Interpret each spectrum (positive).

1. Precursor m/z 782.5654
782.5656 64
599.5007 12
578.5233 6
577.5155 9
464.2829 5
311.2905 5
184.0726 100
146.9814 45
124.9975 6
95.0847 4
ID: Composition C42H82NNaO8P+; not identified further. Likely class: Glycerophospholipids. It comes off at 10.0 min.
Peak assignments: 782.5656 C42H82NNaO8P+ (precursor); 146.9814 C2H5NaO4P+; 95.0847 C7H11+

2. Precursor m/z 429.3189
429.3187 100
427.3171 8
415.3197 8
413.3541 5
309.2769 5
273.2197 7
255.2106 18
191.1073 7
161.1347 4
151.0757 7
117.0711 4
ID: Unknown. It comes off at 7.8 min.

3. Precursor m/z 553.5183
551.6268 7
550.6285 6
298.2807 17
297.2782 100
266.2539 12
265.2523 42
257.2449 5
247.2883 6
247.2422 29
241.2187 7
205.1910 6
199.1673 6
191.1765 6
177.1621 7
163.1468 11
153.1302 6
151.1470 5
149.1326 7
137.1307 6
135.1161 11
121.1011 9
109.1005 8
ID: Composition C35H69O4+; not identified further. It comes off at 13.6 min.
Peak assignments: 297.2782 C19H37O2+; 265.2523 C18H33O+; 247.2422 C18H31+; 163.1468 C12H19+; 151.1470 C11H19+; 149.1326 C11H17+; 135.1161 C10H15+; 121.1011 C9H13+; 109.1005 C8H13+

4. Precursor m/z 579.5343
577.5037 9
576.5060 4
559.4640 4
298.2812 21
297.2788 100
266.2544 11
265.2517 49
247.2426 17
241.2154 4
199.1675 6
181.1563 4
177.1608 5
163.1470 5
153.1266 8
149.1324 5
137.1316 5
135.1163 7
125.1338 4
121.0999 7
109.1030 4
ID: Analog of DG 36:2; mass difference -42.0106, -C2H2O. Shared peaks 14, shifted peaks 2. Likely C37H70O4, observed as [M+H]+. The formula is firmer than the structure. It comes off at 11.7 min.
Peak assignments: 297.2788 C19H37O2+; 265.2517 C18H33O+; 247.2426 C18H31+; 199.1675 C12H23O2+; 163.1470 C12H19+; 153.1266 C10H17O+; 149.1324 C11H17+; 137.1316 C10H17+; 135.1163 C10H15+; 121.0999 C9H13+

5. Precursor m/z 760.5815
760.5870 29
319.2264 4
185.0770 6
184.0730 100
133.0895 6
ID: C42H83NO8P+; most likely C42H82NO8P as [M+H]+. No structure assigned. Likely class: Glycerophospholipids. It comes off at 7.8 min.
Peak assignments: 760.5870 C42H83NO8P+ (precursor); 319.2264 C20H31O3+; 184.0730 C5H15NO4P+

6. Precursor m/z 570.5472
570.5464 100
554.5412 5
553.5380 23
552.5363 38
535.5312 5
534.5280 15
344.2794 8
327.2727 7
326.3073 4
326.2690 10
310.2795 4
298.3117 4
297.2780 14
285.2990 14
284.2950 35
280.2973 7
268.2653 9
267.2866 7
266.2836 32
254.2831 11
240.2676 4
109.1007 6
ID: [M+H]+ of Cer 35:0;O3, C35H71NO4. It comes off at 13.3 min.
Peak assignments: 570.5464 C35H72NO4+ (precursor); 552.5363 C35H70NO3+ (loss of H2O); 344.2794 C19H38NO4+; 297.2780 C19H37O2+; 284.2950 C18H38NO+; 280.2973 C19H38N+; 266.2836 C18H36N+; 254.2831 C17H36N+; 240.2676 C16H34N+; 109.1007 C8H13+

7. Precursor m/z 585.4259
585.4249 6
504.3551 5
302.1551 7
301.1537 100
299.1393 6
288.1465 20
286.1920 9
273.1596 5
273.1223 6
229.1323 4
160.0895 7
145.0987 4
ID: Unassigned. It comes off at 11.0 min.

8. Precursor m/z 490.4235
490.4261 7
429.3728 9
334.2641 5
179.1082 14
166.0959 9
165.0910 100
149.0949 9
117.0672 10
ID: Composition C31H56NO3+; not identified further. Likely class: Prenol lipids. It comes off at 9.8 min.
Peak assignments: 490.4261 C31H56NO3+ (precursor); 429.3728 C29H49O2+ (loss of C2H7NO); 165.0910 C10H13O2+; 149.0949 C10H13O+

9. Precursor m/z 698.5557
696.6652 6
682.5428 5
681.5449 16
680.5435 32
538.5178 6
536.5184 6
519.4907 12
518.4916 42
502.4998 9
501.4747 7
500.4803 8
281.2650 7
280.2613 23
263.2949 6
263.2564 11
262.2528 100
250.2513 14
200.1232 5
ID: C40H76NO8+; most likely C40H75NO8 as [M+H]+. No structure assigned. It comes off at 11.8 min.
Peak assignments: 680.5435 C40H74NO7+ (loss of H2O); 538.5178 C34H68NO3+; 536.5184 C38H66N+; 519.4907 C38H63+; 518.4916 C34H64NO2+; 502.4998 C34H64NO+; 500.4803 C34H62NO+; 280.2613 C18H34NO+; 262.2528 C18H32N+; 250.2513 C17H32N+

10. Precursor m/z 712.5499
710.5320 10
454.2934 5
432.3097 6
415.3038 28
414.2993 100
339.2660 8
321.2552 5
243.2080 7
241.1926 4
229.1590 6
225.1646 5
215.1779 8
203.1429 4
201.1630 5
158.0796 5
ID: C44H74NO6+; most likely C44H73NO6 as [M+H]+. No structure assigned. It comes off at 12.4 min.
Peak assignments: 454.2934 C28H40NO4+; 432.3097 C26H42NO4+; 414.2993 C26H40NO3+; 339.2660 C24H35O+; 321.2552 C24H33+; 229.1590 C16H21O+; 225.1646 C17H21+; 215.1779 C16H23+; 203.1429 C14H19O+; 201.1630 C15H21+
Ranked candidates for C44H73NO6 [M+H]+: CCCCCC=CCC=CCCCCCCCC(=O)OC1CCC2(C)C(CCC3C2CC(O)C2(C)C(C(C)CCC(=O)NCC(=O)O)CCC32)C1, p=58%; none of these, p=42%

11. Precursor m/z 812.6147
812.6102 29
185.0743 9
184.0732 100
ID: C46H87NO8P+; most likely C46H86NO8P as [M+H]+. No structure assigned. It comes off at 11.0 min.
Peak assignments: 812.6102 C46H87NO8P+ (precursor); 184.0732 C5H15NO4P+

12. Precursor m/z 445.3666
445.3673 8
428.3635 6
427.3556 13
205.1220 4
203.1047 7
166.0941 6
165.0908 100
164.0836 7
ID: Composition C29H49O3+; not identified further. It comes off at 10.8 min.
Peak assignments: 445.3673 C29H49O3+ (precursor); 427.3556 C29H47O2+ (loss of H2O); 205.1220 C13H17O2+; 165.0908 C10H13O2+

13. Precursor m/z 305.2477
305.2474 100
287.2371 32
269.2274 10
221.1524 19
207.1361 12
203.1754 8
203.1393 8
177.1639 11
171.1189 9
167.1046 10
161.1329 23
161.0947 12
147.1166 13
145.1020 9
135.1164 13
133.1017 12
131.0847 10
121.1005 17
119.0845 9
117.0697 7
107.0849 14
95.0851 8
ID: Composition C20H33O2+; not identified further. It comes off at 9.4 min.
Peak assignments: 305.2474 C20H33O2+ (precursor); 287.2371 C20H31O+ (loss of H2O); 269.2274 C20H29+ (loss of 2 H2O); 221.1524 C14H21O2+ (loss of C6H12); 207.1361 C13H19O2+ (loss of C7H14); 177.1639 C13H21+; 161.1329 C12H17+; 161.0947 C11H13O+; 147.1166 C11H15+; 135.1164 C10H15+; 133.1017 C10H13+; 131.0847 C10H11+; 121.1005 C9H13+; 119.0845 C9H11+; 117.0697 C9H9+; 107.0849 C8H11+; 95.0851 C7H11+

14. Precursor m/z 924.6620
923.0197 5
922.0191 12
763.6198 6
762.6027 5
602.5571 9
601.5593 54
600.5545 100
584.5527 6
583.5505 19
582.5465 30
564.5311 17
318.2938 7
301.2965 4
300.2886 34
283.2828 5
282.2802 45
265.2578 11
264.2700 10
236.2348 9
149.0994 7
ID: C48H94NO15+; most likely C48H93NO15 as [M+H]+. No structure assigned. It comes off at 11.8 min.
Peak assignments: 762.6027 C42H84NO10+; 600.5545 C36H74NO5+; 582.5465 C36H72NO4+; 564.5311 C36H70NO3+; 300.2886 C18H38NO2+; 282.2802 C18H36NO+

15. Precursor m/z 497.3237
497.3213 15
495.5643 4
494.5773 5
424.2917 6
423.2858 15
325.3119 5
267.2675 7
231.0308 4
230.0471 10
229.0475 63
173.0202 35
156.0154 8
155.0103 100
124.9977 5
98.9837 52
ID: [M+H]+ of LPG O-18:1, C24H49O8P. It comes off at 8.5 min.
Peak assignments: 497.3213 C24H50O8P+ (precursor); 423.2858 C21H44O6P+ (loss of C3H6O2); 267.2675 C18H35O+; 173.0202 C3H10O6P+; 155.0103 C3H8O5P+; 98.9837 H4O4P+

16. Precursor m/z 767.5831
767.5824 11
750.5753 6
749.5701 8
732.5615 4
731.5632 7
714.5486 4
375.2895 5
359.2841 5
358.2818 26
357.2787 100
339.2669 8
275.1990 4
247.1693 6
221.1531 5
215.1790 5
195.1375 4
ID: Composition C48H79O7+; not identified further. It comes off at 10.9 min.
Peak assignments: 767.5824 C48H79O7+ (precursor); 749.5701 C48H77O6+ (loss of H2O); 731.5632 C48H75O5+ (loss of 2 H2O); 375.2895 C24H39O3+; 357.2787 C24H37O2+; 339.2669 C24H35O+; 275.1990 C18H27O2+; 247.1693 C16H23O2+; 221.1531 C14H21O2+; 215.1790 C16H23+; 195.1375 C12H19O2+

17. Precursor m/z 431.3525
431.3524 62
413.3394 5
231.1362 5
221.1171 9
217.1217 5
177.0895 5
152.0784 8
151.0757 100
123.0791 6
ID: Composition C28H47O3+; not identified further. Likely class: Prenol lipids. It comes off at 8.6 min.
Peak assignments: 431.3524 C28H47O3+ (precursor); 413.3394 C28H45O2+ (loss of H2O); 231.1362 C15H19O2+; 221.1171 C13H17O3+; 217.1217 C14H17O2+; 177.0895 C11H13O2+; 151.0757 C9H11O2+; 123.0791 C8H11O+

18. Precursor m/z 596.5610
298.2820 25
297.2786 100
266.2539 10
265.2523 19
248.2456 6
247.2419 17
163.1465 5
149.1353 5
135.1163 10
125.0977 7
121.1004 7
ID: C37H74NO4+; most likely C37H70O4 as [M+NH4]+. No structure assigned. It comes off at 11.1 min.
Peak assignments: 297.2786 C19H37O2+; 265.2523 C18H33O+; 247.2419 C18H31+; 135.1163 C10H15+; 121.1004 C9H13+

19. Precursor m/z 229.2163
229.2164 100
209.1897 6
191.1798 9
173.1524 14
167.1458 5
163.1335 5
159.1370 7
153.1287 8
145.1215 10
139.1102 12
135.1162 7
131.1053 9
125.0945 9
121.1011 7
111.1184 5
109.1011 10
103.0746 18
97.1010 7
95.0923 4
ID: Composition C14H29O2+; not identified further. It comes off at 8.9 min.
Peak assignments: 229.2164 C14H29O2+ (precursor); 173.1524 C10H21O2+ (loss of C4H8); 159.1370 C9H19O2+ (loss of C5H10); 145.1215 C8H17O2+ (loss of C6H12); 131.1053 C7H15O2+ (loss of C7H14); 121.1011 C9H13+; 109.1011 C8H13+; 103.0746 C5H11O2+; 97.1010 C7H13+

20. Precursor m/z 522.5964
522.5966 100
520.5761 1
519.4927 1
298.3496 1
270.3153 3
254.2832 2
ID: Composition C36H76N+; not identified further. Likely class: Organonitrogen compounds. It comes off at 12.8 min.
Peak assignments: 522.5966 C36H76N+ (precursor); 270.3153 C18H40N+; 254.2832 C17H36N+

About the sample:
Species: Homo sapiens
Mass spectrometer: maXis
Study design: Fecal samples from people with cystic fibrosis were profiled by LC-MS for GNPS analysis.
Clinical group: cystic fibrosis
Material: feces
Study: CF Fecal study
Repository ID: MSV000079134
